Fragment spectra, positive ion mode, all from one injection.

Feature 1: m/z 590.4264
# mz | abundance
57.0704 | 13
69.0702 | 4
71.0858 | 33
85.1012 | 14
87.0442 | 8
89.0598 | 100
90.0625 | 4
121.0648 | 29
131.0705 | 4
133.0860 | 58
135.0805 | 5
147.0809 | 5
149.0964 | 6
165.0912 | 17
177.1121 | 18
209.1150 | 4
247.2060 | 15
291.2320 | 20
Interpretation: Ion C31H60NO9+, likely [M+NH4]+ of C31H56O9; structure open. Class: Phenol ethers. Confidence 0.98. Retention time: 2.6 min.
Peaks: 57.0704 C4H9+; 71.0858 C5H11+; 85.1012 C6H13+; 87.0442 C4H7O2+; 121.0648 C8H9O+; 135.0805 C9H11O+; 147.0809 C10H11O+; 149.0964 C10H13O+; 165.0912 C10H13O2+; 247.2060 C17H27O+; 291.2320 C19H31O2+
Ranked candidates for C31H56O9 [M+NH4]+: 42% CCCCCCCCCc1ccc(OCCOCCOCCOCCOCCOCCOCCOCCO)cc1; 7% CCCCCCC(C)(C)c1ccc(OCCOCCOCCOCCOCCOCCOCCOCCO)cc1; 3% CCC(C)CCC(CC)c1ccc(OCCOCCOCCOCCOCCOCCOCCOCCO)cc1; 48% other

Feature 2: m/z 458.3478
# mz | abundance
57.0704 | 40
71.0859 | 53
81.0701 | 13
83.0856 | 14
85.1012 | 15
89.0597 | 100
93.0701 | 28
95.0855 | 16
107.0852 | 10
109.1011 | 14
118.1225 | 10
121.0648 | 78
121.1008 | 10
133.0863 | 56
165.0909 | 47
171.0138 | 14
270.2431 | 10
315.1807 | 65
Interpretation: The ion is C25H48NO6+. Confidence 0.99. Retention time: 2.7 min.
Peaks: 57.0704 C4H9+; 71.0859 C5H11+; 81.0701 C6H9+; 83.0856 C6H11+; 85.1012 C6H13+; 93.0701 C7H9+; 95.0855 C7H11+; 107.0852 C8H11+; 109.1011 C8H13+; 121.0648 C8H9O+; 121.1008 C9H13+; 165.0909 C10H13O2+; 270.2431 C16H32NO2+; 315.1807 C16H27O6+

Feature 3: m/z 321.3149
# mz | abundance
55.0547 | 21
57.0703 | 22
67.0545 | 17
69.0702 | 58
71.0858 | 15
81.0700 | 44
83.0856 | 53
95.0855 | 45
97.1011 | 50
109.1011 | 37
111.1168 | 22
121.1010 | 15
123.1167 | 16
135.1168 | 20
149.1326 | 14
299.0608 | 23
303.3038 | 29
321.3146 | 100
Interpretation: The ion is C22H41O+. Class: Fatty Acyls. Confidence 1.00. Retention time: 2.8 min.
Peaks: 55.0547 C4H7+; 57.0703 C4H9+; 67.0545 C5H7+; 69.0702 C5H9+; 71.0858 C5H11+; 81.0700 C6H9+; 83.0856 C6H11+; 95.0855 C7H11+; 97.1011 C7H13+; 109.1011 C8H13+; 111.1168 C8H15+; 121.1010 C9H13+; 123.1167 C9H15+; 135.1168 C10H15+; 149.1326 C11H17+; 303.3038 C22H39+ loss of H2O; 321.3146 precursor

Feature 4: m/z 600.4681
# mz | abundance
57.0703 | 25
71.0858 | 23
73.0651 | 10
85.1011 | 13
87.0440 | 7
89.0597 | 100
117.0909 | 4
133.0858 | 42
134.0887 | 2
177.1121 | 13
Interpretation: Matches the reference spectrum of Polidocanol. Formula C30H62O10, ion [M+NH4]+, structure CCCCCCCCCCCCOCCOCCOCCOCCOCCOCCOCCOCCOCCO. Branching and double-bond position are not determined by this spectrum. Retention time: 2.7 min.
Peaks: 57.0703 C4H9+; 71.0858 C5H11+; 73.0651 C4H9O+; 85.1011 C6H13+; 89.0597 C4H9O2+; 117.0909 C6H13O2+; 133.0858 C6H13O3+; 177.1121 C8H17O4+

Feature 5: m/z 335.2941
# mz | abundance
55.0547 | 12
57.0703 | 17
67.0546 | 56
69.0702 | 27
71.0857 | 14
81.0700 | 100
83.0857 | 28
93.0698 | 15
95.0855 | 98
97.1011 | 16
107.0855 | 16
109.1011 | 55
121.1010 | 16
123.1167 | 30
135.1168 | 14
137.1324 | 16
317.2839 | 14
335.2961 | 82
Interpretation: The ion is C22H39O2+. Class: Fatty Acyls. Confidence 1.00. Retention time: 2.7 min.
Peaks: 55.0547 C4H7+; 57.0703 C4H9+; 67.0546 C5H7+; 69.0702 C5H9+; 71.0857 C5H11+; 81.0700 C6H9+; 83.0857 C6H11+; 93.0698 C7H9+; 95.0855 C7H11+; 97.1011 C7H13+; 107.0855 C8H11+; 109.1011 C8H13+; 121.1010 C9H13+; 123.1167 C9H15+; 135.1168 C10H15+; 137.1324 C10H17+; 317.2839 C22H37O+ loss of H2O; 335.2961 precursor

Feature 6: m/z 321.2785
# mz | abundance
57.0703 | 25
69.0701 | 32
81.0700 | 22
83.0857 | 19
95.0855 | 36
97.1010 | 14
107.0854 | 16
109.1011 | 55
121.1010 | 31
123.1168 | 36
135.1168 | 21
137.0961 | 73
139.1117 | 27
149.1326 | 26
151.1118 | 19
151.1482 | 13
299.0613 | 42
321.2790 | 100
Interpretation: The ion is C21H37O2+. Confidence 0.98. Retention time: 2.7 min.
Peaks: 57.0703 C4H9+; 69.0701 C5H9+; 81.0700 C6H9+; 83.0857 C6H11+; 95.0855 C7H11+; 97.1010 C7H13+; 107.0854 C8H11+; 109.1011 C8H13+; 121.1010 C9H13+; 123.1168 C9H15+; 135.1168 C10H15+; 137.0961 C9H13O+; 139.1117 C9H15O+; 149.1326 C11H17+; 151.1118 C10H15O+; 151.1482 C11H19+; 321.2790 precursor

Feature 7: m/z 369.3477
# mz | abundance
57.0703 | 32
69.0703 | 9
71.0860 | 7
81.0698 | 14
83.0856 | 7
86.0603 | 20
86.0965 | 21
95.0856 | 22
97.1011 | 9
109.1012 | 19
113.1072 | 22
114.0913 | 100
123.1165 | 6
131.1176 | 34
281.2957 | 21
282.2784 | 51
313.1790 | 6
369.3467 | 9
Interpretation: The ion is C22H45N2O2+. Another ion of the same compound would help confirm this. Confidence 0.90. Retention time: 2.8 min.
Peaks: 57.0703 C4H9+; 69.0703 C5H9+; 71.0860 C5H11+; 81.0698 C6H9+; 83.0856 C6H11+; 86.0603 C4H8NO+; 86.0965 C5H12N+; 95.0856 C7H11+; 97.1011 C7H13+; 109.1012 C8H13+; 113.1072 C6H13N2+; 114.0913 C6H12NO+; 123.1165 C9H15+; 131.1176 C6H15N2O+; 281.2957 C18H37N2+ loss of C4H8O2; 282.2784 C18H36NO+ loss of C4H9NO; 369.3467 precursor

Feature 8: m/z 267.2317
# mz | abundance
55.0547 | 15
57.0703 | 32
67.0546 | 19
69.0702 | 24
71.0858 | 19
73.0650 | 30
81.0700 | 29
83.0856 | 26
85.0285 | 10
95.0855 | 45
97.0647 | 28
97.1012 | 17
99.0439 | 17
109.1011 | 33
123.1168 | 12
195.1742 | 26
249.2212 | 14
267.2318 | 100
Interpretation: The ion is C17H31O2+. Confidence 0.98. Retention time: 2.7 min.
Peaks: 55.0547 C4H7+; 57.0703 C4H9+; 67.0546 C5H7+; 69.0702 C5H9+; 71.0858 C5H11+; 73.0650 C4H9O+; 81.0700 C6H9+; 83.0856 C6H11+; 85.0285 C4H5O2+; 95.0855 C7H11+; 97.0647 C6H9O+; 97.1012 C7H13+; 99.0439 C5H7O2+; 109.1011 C8H13+; 123.1168 C9H15+; 195.1742 C13H23O+ loss of C4H8O; 249.2212 C17H29O+ loss of H2O; 267.2318 precursor

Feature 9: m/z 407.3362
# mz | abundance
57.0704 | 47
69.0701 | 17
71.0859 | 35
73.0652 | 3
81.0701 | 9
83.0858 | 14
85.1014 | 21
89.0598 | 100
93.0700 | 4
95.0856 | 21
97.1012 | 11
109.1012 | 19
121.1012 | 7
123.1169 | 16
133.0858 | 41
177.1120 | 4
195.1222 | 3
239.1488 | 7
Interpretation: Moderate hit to Laureth-5, C(CCC)CCCCCCCCOCCOCCOCCOCCOCCO; C22H46O6 as [M+H]+. The formula is firmer than the structure. The spectrum does not place double bonds or branches. Belongs to Organooxygen compounds. Retention time: 2.7 min.
Peaks: 57.0704 C4H9+; 69.0701 C5H9+; 71.0859 C5H11+; 73.0652 C4H9O+; 83.0858 C6H11+; 85.1014 C6H13+; 97.1012 C7H13+; 195.1222 C8H19O5+; 239.1488 C10H23O6+

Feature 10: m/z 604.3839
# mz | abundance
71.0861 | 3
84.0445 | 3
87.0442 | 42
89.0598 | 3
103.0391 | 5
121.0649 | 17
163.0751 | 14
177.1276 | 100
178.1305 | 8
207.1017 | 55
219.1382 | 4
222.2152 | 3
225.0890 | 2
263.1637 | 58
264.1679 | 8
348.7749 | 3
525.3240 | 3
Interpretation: [M+NH4]+ of C34H50O8: Cc1cc(CCC(=O)OCCOCCOCCOC(=O)CCc2cc(C)c(O)c(C(C)(C)C)c2)cc(C(C)(C)C)c1O, or an isomer much like it. Class: Benzene and substituted derivatives. Confidence 0.94. Retention time: 2.6 min.
Peaks: 87.0442 C4H7O2+; 103.0391 C4H7O3+; 121.0649 C8H9O+; 163.0751 C10H11O2+; 177.1276 C12H17O+; 207.1017 C12H15O3+; 263.1637 C16H23O3+
Ranked candidates for C34H50O8 [M+NH4]+: 43% Cc1cc(CCC(=O)OCCOCCOCCOC(=O)CCc2cc(C)c(O)c(C(C)(C)C)c2)cc(C(C)(C)C)c1O; 57% other

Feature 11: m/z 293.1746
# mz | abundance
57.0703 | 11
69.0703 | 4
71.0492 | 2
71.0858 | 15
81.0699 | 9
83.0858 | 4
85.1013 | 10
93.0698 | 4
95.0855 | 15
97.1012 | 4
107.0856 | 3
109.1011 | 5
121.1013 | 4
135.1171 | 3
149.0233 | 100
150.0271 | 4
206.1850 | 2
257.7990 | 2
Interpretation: Ion C17H25O4+, likely [M+H]+ of C17H24O4; structure open. Confidence 0.97. Retention time: 2.8 min.
Peaks: 57.0703 C4H9+; 69.0703 C5H9+; 71.0858 C5H11+; 81.0699 C6H9+; 85.1013 C6H13+; 93.0698 C7H9+; 95.0855 C7H11+; 97.1012 C7H13+; 109.1011 C8H13+; 121.1013 C9H13+; 149.0233 C8H5O3+

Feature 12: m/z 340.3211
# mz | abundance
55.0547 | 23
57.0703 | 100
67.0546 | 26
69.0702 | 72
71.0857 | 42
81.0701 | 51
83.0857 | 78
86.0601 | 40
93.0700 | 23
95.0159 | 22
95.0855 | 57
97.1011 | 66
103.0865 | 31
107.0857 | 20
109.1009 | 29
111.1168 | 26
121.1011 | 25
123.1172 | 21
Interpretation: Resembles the [M+H]+ spectrum of FA 22:1 (m/z 339.3258); the precursor differs by +N -CH. That gives C21H41NO2 ([M+H]+). The scaffold is a hypothesis. Retention time: 2.7 min.
Peaks: 55.0547 C4H7+; 57.0703 C4H9+; 67.0546 C5H7+; 69.0702 C5H9+; 71.0857 C5H11+; 81.0701 C6H9+; 83.0857 C6H11+; 86.0601 C4H8NO+; 93.0700 C7H9+; 95.0855 C7H11+; 97.1011 C7H13+; 107.0857 C8H11+; 109.1009 C8H13+; 111.1168 C8H15+; 121.1011 C9H13+; 123.1172 C9H15+

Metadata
MS platform: Q Exactive
This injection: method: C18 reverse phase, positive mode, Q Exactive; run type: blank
Data set: CMI - SEED - Cecum Metabolomics
